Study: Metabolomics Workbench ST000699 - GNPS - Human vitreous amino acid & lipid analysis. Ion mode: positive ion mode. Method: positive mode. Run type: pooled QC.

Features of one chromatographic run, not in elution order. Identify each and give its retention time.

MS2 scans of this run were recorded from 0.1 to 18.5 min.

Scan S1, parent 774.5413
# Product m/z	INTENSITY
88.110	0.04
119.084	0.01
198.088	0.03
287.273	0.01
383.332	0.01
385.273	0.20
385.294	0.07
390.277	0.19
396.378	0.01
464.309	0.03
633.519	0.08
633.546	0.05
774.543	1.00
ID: Fragments: 383.332 C27H43O+, 198.088 C6H17NO4P+, 119.084 C9H11+. Ion C45H77NO7P+, likely [M+H]+ of C45H76NO7P; structure open. Likely class: Glycerophospholipids. Estimated probability 0.94. RT = 6.66 min

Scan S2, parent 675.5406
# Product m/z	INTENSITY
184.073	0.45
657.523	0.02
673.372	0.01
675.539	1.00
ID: Fragments are those of a sphingomyelin. Mass fits SM 32:1;O2, C37H75N2O6P, as [M+H]+. Sum composition; the individual chains are not resolved. RT = 5.14 min

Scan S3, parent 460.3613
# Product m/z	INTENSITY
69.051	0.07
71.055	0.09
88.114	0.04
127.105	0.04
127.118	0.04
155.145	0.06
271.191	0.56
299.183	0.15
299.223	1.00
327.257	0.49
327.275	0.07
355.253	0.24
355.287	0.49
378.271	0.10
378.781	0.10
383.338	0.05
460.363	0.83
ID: Peaks explained: 299.223 C17H31O4+, 271.191 C15H27O4+. Ion formula C25H50NO6+; adduct and structure open. Likely class: Glycerolipids. Estimated probability 1.00. RT = 6.09 min

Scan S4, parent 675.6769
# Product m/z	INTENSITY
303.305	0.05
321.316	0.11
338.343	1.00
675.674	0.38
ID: Assigned ions: 338.343 C22H44NO+, 321.316 C22H41O+, 303.305 C22H39+. Ion formula C44H87N2O2+; adduct and structure open. Likely class: Fatty Acyls. Estimated probability 0.98. RT = 4.56 min

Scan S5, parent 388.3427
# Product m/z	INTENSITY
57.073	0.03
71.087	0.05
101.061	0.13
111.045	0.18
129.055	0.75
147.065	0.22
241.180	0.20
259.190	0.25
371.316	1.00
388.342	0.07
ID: Main product ions: 371.316 C22H43O4+, 259.190 C14H27O4+, 147.065 C6H11O4+, 129.055 C6H9O3+, 111.045 C6H7O2+, 101.061 C5H9O2+. Ion formula C22H46NO4+; adduct and structure open. Likely class: Fatty Acyls. Estimated probability 1.00. RT = 4.22 min

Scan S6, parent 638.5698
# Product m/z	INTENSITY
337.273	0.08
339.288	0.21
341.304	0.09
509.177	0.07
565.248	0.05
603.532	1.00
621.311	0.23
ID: Fragments: 603.532 C39H71O4+, 341.304 C21H41O3+, 339.288 C21H39O3+, 337.273 C21H37O3+. Lipid: DG 36:2 (C39H72O5, [M+NH4]+). Only the total of carbons and double bonds is known. RT = 8.16 min

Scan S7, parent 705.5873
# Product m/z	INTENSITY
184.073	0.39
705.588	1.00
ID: Ion formula C39H82N2O6P+; adduct and structure open. Likely class: Sphingolipids. Estimated probability 1.00. RT = 6.10 min

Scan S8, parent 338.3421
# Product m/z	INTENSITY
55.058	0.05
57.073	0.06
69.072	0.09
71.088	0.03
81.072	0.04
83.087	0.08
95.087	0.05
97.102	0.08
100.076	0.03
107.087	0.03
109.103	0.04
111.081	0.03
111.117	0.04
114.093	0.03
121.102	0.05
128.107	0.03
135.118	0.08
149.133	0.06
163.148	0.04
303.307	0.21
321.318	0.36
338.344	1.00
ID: Assigned ions: 321.318 C22H41O+, 303.307 C22H39+, 149.133 C11H17+, 135.118 C10H15+, 121.102 C9H13+, 97.102 C7H13+. Ion formula C22H44NO+; adduct and structure open. Likely class: Fatty Acyls. Estimated probability 0.97. RT = 4.50 min

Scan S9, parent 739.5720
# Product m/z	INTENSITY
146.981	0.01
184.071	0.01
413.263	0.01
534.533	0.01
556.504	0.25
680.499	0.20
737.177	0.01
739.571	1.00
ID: Ion C40H81N2NaO6P+, likely [M+Na]+ of C40H81N2O6P; structure open. Likely class: Sphingolipids. Estimated probability 0.96. RT = 5.71 min

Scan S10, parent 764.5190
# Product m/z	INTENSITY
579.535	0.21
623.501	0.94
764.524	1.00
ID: PE 38:6, C43H74NO8P, [M+H]+; phosphatidylethanolamine by its class-specific fragments. RT = 6.27 min

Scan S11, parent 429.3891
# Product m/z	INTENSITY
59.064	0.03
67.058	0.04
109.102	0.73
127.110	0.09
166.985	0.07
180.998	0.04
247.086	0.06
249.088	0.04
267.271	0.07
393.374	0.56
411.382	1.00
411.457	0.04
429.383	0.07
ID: Main product ions: 411.382 C26H51O3+, 393.374 C26H49O2+, 267.271 C18H35O+, 109.102 C8H13+. Ion C26H53O4+, likely [M+H]+ of C26H52O4; structure open. Likely class: Fatty Acyls. Estimated probability 0.99. RT = 4.64 min

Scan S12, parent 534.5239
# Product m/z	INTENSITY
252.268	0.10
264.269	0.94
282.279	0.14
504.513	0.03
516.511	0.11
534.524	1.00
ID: Main product ions: 516.511 C35H66NO+, 282.279 C18H36NO+, 264.269 C18H34N+, 252.268 C17H34N+. Ion formula C35H68NO2+; adduct and structure open. Likely class: Sphingolipids. Estimated probability 1.00. RT = 7.16 min

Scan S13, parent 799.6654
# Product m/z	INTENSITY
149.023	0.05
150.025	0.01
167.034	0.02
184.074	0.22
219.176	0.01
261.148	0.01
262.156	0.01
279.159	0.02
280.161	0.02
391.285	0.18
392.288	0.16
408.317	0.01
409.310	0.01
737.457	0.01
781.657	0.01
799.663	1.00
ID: Fragments: 184.074 C5H15NO4P+, 149.023 C8H5O3+. Lipid: SM 41:2;O2 (C46H91N2O6P, [M+H]+). RT = 7.45 min

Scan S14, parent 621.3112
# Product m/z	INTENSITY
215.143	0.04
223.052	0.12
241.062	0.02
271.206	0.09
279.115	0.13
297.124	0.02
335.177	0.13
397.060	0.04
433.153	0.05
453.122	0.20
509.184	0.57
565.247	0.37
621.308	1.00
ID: Main product ions: 565.247 C29H43O7P2+, 509.184 C25H35O7P2+, 453.122 C21H27O7P2+, 223.052 C11H12O3P+. Ion C33H51O7P2+, likely [M+H]+ of C33H50O7P2; structure open. Likely class: Benzene and substituted derivatives. Estimated probability 0.95. RT = 4.73 min.
Ranked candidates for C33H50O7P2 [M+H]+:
  CC(C)(C)c1ccc(OP2OCC3(CO2)COP(=O)(Oc2ccc(C(C)(C)C)cc2C(C)(C)C)OC3)c(C(C)(C)C)c1 0.30
  CC(C)(C)c1ccc(OP2(=O)OCC3(CO2)COP(=O)(c2ccc(C(C)(C)C)cc2C(C)(C)C)OC3)c(C(C)(C)C)c1 (in silico) 0.04
  something else 0.66

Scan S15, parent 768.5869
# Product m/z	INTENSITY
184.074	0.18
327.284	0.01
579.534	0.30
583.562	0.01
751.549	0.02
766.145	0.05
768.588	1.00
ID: Peaks explained: 579.534 C37H71O4+, 184.074 C5H15NO4P+. Lipid: PC O-36:4 (C44H82NO7P, [M+H]+). Sum composition; the individual chains are not resolved. RT = 6.60 min

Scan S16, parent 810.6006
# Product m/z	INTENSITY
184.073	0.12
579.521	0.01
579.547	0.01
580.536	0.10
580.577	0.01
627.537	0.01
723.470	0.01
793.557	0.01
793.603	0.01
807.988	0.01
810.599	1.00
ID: Assigned ions: 579.547 C41H71O+, 184.073 C5H15NO4P+. Lipid: PC 38:4 (C46H84NO8P, [M+H]+). Only the total of carbons and double bonds is known. RT = 6.67 min

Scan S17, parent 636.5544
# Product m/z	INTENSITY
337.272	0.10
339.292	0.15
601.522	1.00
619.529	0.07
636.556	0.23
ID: Assigned ions: 619.529 C39H71O5+, 601.522 C39H69O4+, 337.272 C21H37O3+. Ion C39H74NO5+, likely [M+NH4]+ of C39H70O5; structure open. Likely class: Glycerolipids. Estimated probability 0.99. RT = 7.78 min

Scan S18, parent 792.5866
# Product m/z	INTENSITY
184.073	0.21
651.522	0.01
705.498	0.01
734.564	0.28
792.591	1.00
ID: ether phosphatidylcholine; PC O-38:6; C46H82NO7P; [M+H]+. Sum composition; the individual chains are not resolved. RT = 6.45 min

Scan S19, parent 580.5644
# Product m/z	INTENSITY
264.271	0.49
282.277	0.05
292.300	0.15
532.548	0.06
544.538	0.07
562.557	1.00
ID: Peaks explained: 562.557 C37H72NO2+, 292.300 C20H38N+, 264.271 C18H34N+. Cer 37:1;O2, C37H73NO3, [M+H]+; ceramide by its class-specific fragments. RT = 7.76 min

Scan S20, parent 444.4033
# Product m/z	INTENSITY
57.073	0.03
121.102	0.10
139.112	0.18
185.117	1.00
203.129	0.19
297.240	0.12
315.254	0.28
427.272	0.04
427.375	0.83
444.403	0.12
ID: Fragment formulas: 427.375 C26H51O4+, 185.117 C10H17O3+. Ion formula C26H54NO4+; adduct and structure open. Likely class: Fatty Acyls. Estimated probability 1.00. RT = 5.58 min

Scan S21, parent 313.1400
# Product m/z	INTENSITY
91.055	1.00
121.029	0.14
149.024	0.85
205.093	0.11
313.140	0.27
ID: Assigned ions: 149.024 C8H5O3+, 121.029 C7H5O2+, 91.055 C7H7+. Benzyl butyl phthalate, CCCCOC(=O)c1ccccc1C(=O)OCc1ccccc1 or a close isomer (C19H20O4, [M+H]+). Estimated probability 0.93. RT = 7.63 min.
Ranked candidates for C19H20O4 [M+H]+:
  Benzyl butyl phthalate, CCCCOC(=O)c1ccccc1C(=O)OCc1ccccc1 0.45
  something else 0.55
